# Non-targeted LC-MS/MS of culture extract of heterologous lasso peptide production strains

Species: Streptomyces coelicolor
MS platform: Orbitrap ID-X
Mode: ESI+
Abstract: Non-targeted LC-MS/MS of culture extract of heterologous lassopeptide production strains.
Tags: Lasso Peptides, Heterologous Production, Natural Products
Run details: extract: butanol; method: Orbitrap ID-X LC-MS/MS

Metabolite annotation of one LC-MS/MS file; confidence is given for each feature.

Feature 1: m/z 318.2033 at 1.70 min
(69.0697, 6) "C5H9+"
(70.0650, 3)
(72.0807, 68) "C4H10N+"
(84.0444, 16) "C4H6NO+"
(84.0805, 2)
(86.0963, 100) "C5H12N+"
(98.0602, 5) "C5H8NO+"
(102.0550, 10) "C4H8NO2+"
(108.0443, 7) "C6H6NO+"
(118.0862, 2)
(126.0550, 23) "C6H8NO2+ loss of C8H20N2O3"
(138.0552, 5) "C7H8NO2+ loss of C7H20N2O3"
(145.8208, 2)
(155.0817, 4)
(157.1345, 3)
(168.0656, 6) "C8H10NO3+ loss of C6H18N2O2"
(173.0927, 9) "C7H13N2O3+ loss of C7H15NO2"
(185.1653, 33) "C10H21N2O+ loss of C4H7NO4"
(198.1588, 2)
(273.2123, 2)
Interpretation: Likely formula C14H27N3O5 ([M+H]+, ion C14H28N3O5+). Class: Polypeptides.
Chance of each structure for C14H27N3O5 [M+H]+: Val-Ile-Ser, CCC(C)C(NC(=O)C(N)C(C)C)C(=O)NC(CO)C(=O)O: 0.13; Val-Leu-Ser, CC(C)CC(NC(=O)C(N)C(C)C)C(=O)NC(CO)C(=O)O: 0.06; Ile-Val-Ser, CCC(C)C(N)C(=O)NC(C(=O)NC(CO)C(=O)O)C(C)C: 0.06; Leu-Val-Ser, CC(C)CC(N)C(=O)NC(C(=O)NC(CO)C(=O)O)C(C)C: 0.03; not listed: 0.72

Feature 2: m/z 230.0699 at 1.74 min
(55.9344, 3)
(56.0495, 23) "C3H6N+ loss of C3H10O6S"
(57.0335, 13) "C3H5O+ loss of C3H11NO5S"
(68.0495, 3)
(108.0116, 12) "C2H6NO2S+ loss of C4H10O4"
(120.0116, 18) "C3H6NO2S+ loss of C3H10O4"
(126.0221, 36) "C2H8NO3S+ loss of C4H8O3"
(138.0222, 100) "C3H8NO3S+ loss of C3H8O3"
(164.0380, 11) "C5H10NO3S+ loss of CH6O3"
(230.0705, 3) "precursor"
Interpretation: Level 2: TES | C6H15NO6S | [M+H]+ | C(O)C(CO)(CO)NCCS(=O)(=O)O. Belongs to Organic acids and derivatives / Organic sulfonic acids and derivatives.

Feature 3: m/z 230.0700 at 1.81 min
(55.9343, 8)
(56.0494, 22) "C3H6N+ loss of C3H10O6S"
(57.0334, 13) "C3H5O+ loss of C3H11NO5S"
(68.0494, 3)
(72.9370, 3)
(90.9476, 3)
(108.0113, 14) "C2H6NO2S+ loss of C4H10O4"
(120.0114, 19) "C3H6NO2S+ loss of C3H10O4"
(126.0220, 36) "C2H8NO3S+ loss of C4H8O3"
(138.0221, 100) "C3H8NO3S+ loss of C3H8O3"
(164.0379, 11) "C5H10NO3S+ loss of CH6O3"
(207.0197, 2)
(230.0702, 4) "precursor"
Interpretation: [M+H]+ of TES (C6H15NO6S); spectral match. O=S(=O)(O)CCNC(CO)(CO)CO. Compound class: Organic sulfonic acids and derivatives.

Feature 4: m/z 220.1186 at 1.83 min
(69.0334, 5) "C4H5O+ loss of C5H13NO4"
(71.0490, 4)
(80.0261, 4)
(86.0599, 100) "C4H8NO+ loss of C5H10O4"
(87.0439, 15) "C4H7O2+ loss of C5H11NO3"
(104.0705, 5) "C4H10NO2+ loss of C5H8O3"
(116.0706, 3)
(120.0575, 11) "C8H8O+•"
(130.0500, 2)
Interpretation: Likely formula C9H17NO5 ([M+H]+, ion C9H18NO5+). Class: Carboxylic acids and derivatives.

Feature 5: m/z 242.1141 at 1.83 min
(68.0494, 25) "C4H6N+ loss of C6H10N2O4"
(70.0651, 45) "C4H8N+ loss of C6H8N2O4"
(71.0491, 9) "C4H7O+ loss of C6H9N3O3"
(74.0600, 100) "C3H8NO+ loss of C7H8N2O3"
(84.0806, 2)
(86.0965, 2)
(95.0603, 42) "C5H7N2+ loss of C5H9NO4"
(98.0601, 2)
(99.0189, 3)
(100.0394, 2)
(102.0550, 4) "C4H8NO2+ loss of C6H8N2O2"
(111.0916, 4) "C6H11N2+ loss of C4H5NO4"
(113.0709, 6) "C5H9N2O+ loss of C5H7NO3"
(136.0873, 4)
(141.0661, 8) "C6H9N2O2+ loss of C4H7NO2"
(159.0766, 8) "C6H11N2O3+ loss of C4H5NO"
(164.0820, 86) "C8H10N3O+ loss of C2H6O3"
(168.1134, 4) "C8H14N3O+ loss of C2H2O3"
(196.1083, 11) "C9H14N3O2+ loss of CH2O2"
(210.0877, 69) "C9H12N3O3+ loss of CH4O"
(214.1191, 29) "C9H16N3O3+ loss of CO"
(242.1138, 23) "precursor"
Interpretation: Likely formula C10H15N3O4 ([M+H]+, ion C10H16N3O4+). Class: Carboxylic acids and derivatives.
Chance of each structure for C10H15N3O4 [M+H]+: COCC(NC(=O)C1CCCN1C#N)C(=O)O (in silico): 0.08; 2-imino-3-methylene-5-(carboxy-threoninyl)pyrrolidine, C=C1CC(C(=O)NC(C(=O)O)C(C)O)NC1=N: 0.04; not listed: 0.88

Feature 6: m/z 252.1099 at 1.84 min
(84.0806, 2)
(124.0504, 6) "C5H6N3O+ loss of C5H8N2O2"
(136.0617, 12) "C5H6N5+ loss of C5H8O3"
(148.0037, 8)
(148.0621, 3)
(149.0455, 6) "C6H5N4O+ loss of C4H9NO2"
(160.0036, 4)
(162.0772, 16) "C7H8N5+ loss of C3H6O3"
(166.0723, 32) "C6H8N5O+ loss of C4H6O2"
(167.0564, 6) "C6H7N4O2+ loss of C4H7NO"
(192.0516, 6) "C7H6N5O2+ loss of C3H8O"
(192.0880, 100) "C8H10N5O+ loss of C2H4O2"
(193.0732, 2)
(193.0973, 5)
(202.0722, 7) "C9H8N5O+ loss of CH6O2"
(216.2031, 2)
(220.0831, 14) "C9H10N5O2+ loss of CH4O"
(252.1099, 8) "precursor"
Interpretation: Likely formula C10H13N5O3 ([M+H]+, ion C10H14N5O3+).

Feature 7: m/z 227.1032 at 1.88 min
(56.0494, 2) "C3H6N+ loss of C7H9NO4"
(70.0650, 100) "C4H8N+ pyrrolinium (proline/pyrrolidine immonium)"
(84.0443, 72) "C4H6NO+ (piece *C1CCC(=O)N1)"
(84.0806, 2) "C5H10N+ loss of C5H5NO4"
(116.0706, 39) "C5H10NO2+ loss of C5H5NO2"
(181.0975, 8) "C9H13N2O2+ loss of CH2O2"
(209.0927, 4) "C10H13N2O3+ loss of H2O"
Interpretation: [M+H]+, C10H14N2O4, O=C1CCC(C(=O)N2CCCC2C(=O)O)N1, PyroGlu-Pro [level 2]. Compound class: Organic acids and derivatives > Carboxylic acids and derivatives.

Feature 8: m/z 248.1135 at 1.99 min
(55.0543, 40) "C4H7+ loss of C6H11NO6"
(56.0495, 13) "C3H6N+ loss of C7H12O6"
(57.0337, 2)
(59.0492, 5) "C3H7O+ loss of C7H11NO5"
(60.0444, 100) "C2H6NO+ loss of C8H12O5"
(70.0652, 4)
(71.0492, 20) "C4H7O+ loss of C6H11NO5"
(73.0648, 12) "C4H9O+ loss of C6H9NO5"
(82.0651, 12) "C5H8N+ loss of C5H10O6"
(83.0491, 28) "C5H7O+ loss of C5H11NO5"
(84.0809, 4)
(87.0805, 6) "C5H11O+ loss of C5H7NO5"
(100.0758, 13) "C5H10NO+ loss of C5H8O5"
(101.0597, 20) "C5H9O2+ loss of C5H9NO4"
(110.0600, 2)
(115.0756, 27) "C6H11O2+ loss of C4H7NO4"
(128.0708, 11) "C6H10NO2+ loss of C4H8O4"
(142.0866, 18) "C7H12NO2+ loss of C3H6O4"
(156.1014, 2)
(188.0921, 2)
(206.1027, 4)
Interpretation: Likely formula C10H17NO6 ([M+H]+, ion C10H18NO6+). Class: Carboxylic acids and derivatives.

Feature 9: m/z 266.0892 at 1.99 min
(70.0649, 4)
(85.0280, 3)
(86.0965, 3)
(107.0489, 8) "C7H7O+ loss of C3H5N5O3"
(113.0232, 17) "C5H5O3+ loss of C5H7N5O"
(133.0984, 3)
(135.0664, 3)
(136.0619, 71) "C5H6N5+ loss of C5H6O4"
(155.0561, 2)
(160.0619, 4)
(162.0776, 100) "C7H8N5+ loss of C3H4O4"
(178.0725, 5) "C7H8N5O+ loss of C3H4O3"
(188.0571, 39) "C8H6N5O+ loss of C2H6O3"
(206.0678, 22) "C8H8N5O2+ loss of C2H4O2"
(220.0840, 3)
(245.8142, 3)
(248.0778, 5) "C10H10N5O3+ loss of H2O"
(266.0895, 13) "precursor"
Interpretation: Likely formula C10H11N5O4 ([M+H]+, ion C10H12N5O4+). Class: Carboxylic acids and derivatives.

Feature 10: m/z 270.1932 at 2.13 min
(60.0557, 12)
(70.0651, 24) "C4H8N+"
(71.0492, 5) "C4H7O+ loss of C8H17N5O"
(85.0396, 4) "C3H5N2O+ loss of C9H19N3O"
(86.0964, 16) "C5H12N+ loss of C7H12N4O2"
(96.0805, 2)
(97.0758, 2)
(98.0601, 42) "C5H8NO+ loss of C7H16N4O"
(112.0869, 5) "C5H10N3+ loss of C7H14N2O2"
(113.1074, 5) "C6H13N2+ loss of C6H11N3O2"
(115.0866, 4)
(138.1278, 11) "C9H16N+ loss of C3H8N4O2"
(141.1022, 5) "C7H13N2O+ loss of C5H11N3O"
(157.1087, 6) "C6H13N4O+ loss of C6H11NO"
(166.1229, 13) "C10H16NO+ loss of C2H8N4O"
(182.1656, 4) "C10H20N3+ loss of C2H4N2O2"
(183.1495, 58) "C10H19N2O+ loss of C2H5N3O"
(210.1607, 3)
(211.1444, 100) "C11H19N2O2+ loss of CH5N3"
(225.1707, 3)
(253.1662, 6) "C12H21N4O2+ loss of NH3"
(270.1930, 27) "precursor"
Interpretation: Likely formula C12H23N5O2 ([M+H]+, ion C12H24N5O2+). Class: Carboxylic acids and derivatives.
Chance of each structure for C12H23N5O2 [M+H]+: cyclo(L-Leu-Arg), CC(C)CC1NC(=O)C(CCCNC(=N)N)NC1=O: 0.44; CCC(C)C1NC(=O)C(CCCNC(=N)N)NC1=O (in silico): 0.07; not listed: 0.49

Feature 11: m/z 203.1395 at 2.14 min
(55.0542, 10) "C4H7+ loss of C5H12N2O3"
(57.0334, 10) "C3H5O+ loss of C6H14N2O2"
(60.0445, 5) "C2H6NO+ loss of C7H13NO2"
(69.0700, 3)
(84.0807, 16) "C5H10N+ loss of C4H9NO3"
(86.0964, 100) "C5H12N+ loss of C4H7NO3"
(87.0995, 3)
(89.8655, 3)
(101.0596, 3)
(132.1022, 23) "C6H14NO2+ loss of C3H5NO"
Interpretation: Composition C9H19N2O3+; not identified further. Class: Carboxylic acids and derivatives.

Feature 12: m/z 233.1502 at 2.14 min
(55.0541, 8) "C4H7+ loss of C6H14N2O4"
(56.0494, 30) "C3H6N+ loss of C7H15NO4"
(69.0697, 10) "C5H9+ loss of C5H12N2O4"
(70.0654, 6) "C4H8N+ loss of C6H13NO4"
(72.0806, 8) "C4H10N+ loss of C6H11NO4"
(74.0599, 100) "C3H8NO+ loss of C7H13NO3"
(81.0698, 6) "C6H9+ loss of C4H12N2O4"
(84.0443, 6) "C4H6NO+ loss of C6H15NO3"
(84.0806, 21) "C5H10N+ loss of C5H11NO4"
(85.0649, 14) "C5H9O+ loss of C5H12N2O3"
(86.0963, 89) "C5H12N+ loss of C5H9NO4"
(87.0998, 27)
(88.1031, 10)
(99.0553, 28) "C4H7N2O+ loss of C6H14O3"
(102.0912, 8) "C5H12NO+ loss of C5H9NO3"
(107.0490, 49) "C7H7O+ loss of C3H14N2O3"
(115.0390, 6) "C5H7O3+ loss of C5H14N2O"
(120.0808, 7) "C8H10N+ loss of C2H11NO4"
(127.0499, 6) "C5H7N2O2+ loss of C5H14O2"
(132.1019, 5) "C6H14NO2+ loss of C4H7NO2"
(173.0379, 7)
(205.0978, 13)
Interpretation: Likely formula C10H20N2O4 ([M+H]+, ion C10H21N2O4+). Class: Carboxylic acids and derivatives.
Chance of each structure for C10H20N2O4 [M+H]+: Threonylleucine, CC(C)CC(NC(=O)C(N)C(C)O)C(=O)O: 0.10; Thr-Ile, CCC(C)C(NC(=O)C(N)C(C)O)C(=O)O: 0.06; not listed: 0.84
